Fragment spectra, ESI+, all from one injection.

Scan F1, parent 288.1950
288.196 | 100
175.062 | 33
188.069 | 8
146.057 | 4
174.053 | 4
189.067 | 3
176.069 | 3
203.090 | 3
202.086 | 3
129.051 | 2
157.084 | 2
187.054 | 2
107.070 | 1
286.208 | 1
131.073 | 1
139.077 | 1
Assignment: Ion formula C18H26NO2+; adduct and structure open. Estimated probability 1.00. It comes off at 10.6 min.
Peaks: m/z 288.196 C18H26NO2+ (precursor); m/z 202.086 C12H12NO2+; m/z 188.069 C11H10NO2+; m/z 176.069 C10H10NO2+; m/z 174.053 C10H8NO2+

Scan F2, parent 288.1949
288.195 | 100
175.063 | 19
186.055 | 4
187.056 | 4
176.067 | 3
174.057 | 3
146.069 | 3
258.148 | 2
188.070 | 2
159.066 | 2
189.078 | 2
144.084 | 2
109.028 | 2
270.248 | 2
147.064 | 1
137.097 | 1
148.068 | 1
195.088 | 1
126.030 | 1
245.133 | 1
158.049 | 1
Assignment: Ion formula C18H26NO2+; adduct and structure open. Estimated probability 0.97. It comes off at 10.9 min.
Peaks: m/z 288.195 C18H26NO2+ (precursor); m/z 258.148 C16H20NO2+; m/z 188.070 C11H10NO2+; m/z 137.097 C9H13O+; m/z 109.028 C6H5O2+

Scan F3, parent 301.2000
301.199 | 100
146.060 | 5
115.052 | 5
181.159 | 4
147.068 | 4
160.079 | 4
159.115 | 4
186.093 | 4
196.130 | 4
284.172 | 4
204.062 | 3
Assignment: Ion C17H25N4O+; neutral C17H24N4O, RDBE 8; structure open. It comes off at 11.0 min.
Peaks: m/z 301.199 C17H25N4O+ (precursor); m/z 284.172 C17H22N3O+; m/z 181.159 C12H21O+; m/z 159.115 C12H15+; m/z 146.060 C9H8NO+; m/z 115.052 C9H7+

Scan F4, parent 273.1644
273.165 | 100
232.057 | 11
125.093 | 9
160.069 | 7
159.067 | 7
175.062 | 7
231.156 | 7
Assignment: No confident match or formula. It comes off at 11.1 min.

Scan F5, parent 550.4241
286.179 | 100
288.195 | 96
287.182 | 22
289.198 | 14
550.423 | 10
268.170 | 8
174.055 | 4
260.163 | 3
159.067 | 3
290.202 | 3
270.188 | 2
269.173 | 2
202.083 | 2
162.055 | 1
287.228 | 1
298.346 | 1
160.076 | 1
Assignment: Unassigned. It comes off at 11.4 min.

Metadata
Source: Pseudomonas aeruginosa
Mass spectrometer: impact
Preparation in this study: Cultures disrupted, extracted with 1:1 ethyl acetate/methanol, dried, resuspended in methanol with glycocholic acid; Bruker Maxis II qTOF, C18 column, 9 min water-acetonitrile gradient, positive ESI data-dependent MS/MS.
Run details: medium: ASMDM artificial sputum medium; porcine gastric mucin % w/v: 1; time: 72 h; setting: static 24-well plate, 37 C; strain: PAO1
Dataset: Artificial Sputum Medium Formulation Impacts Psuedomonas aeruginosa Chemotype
Tags: artificial sputum medium, ASM, Biofilm
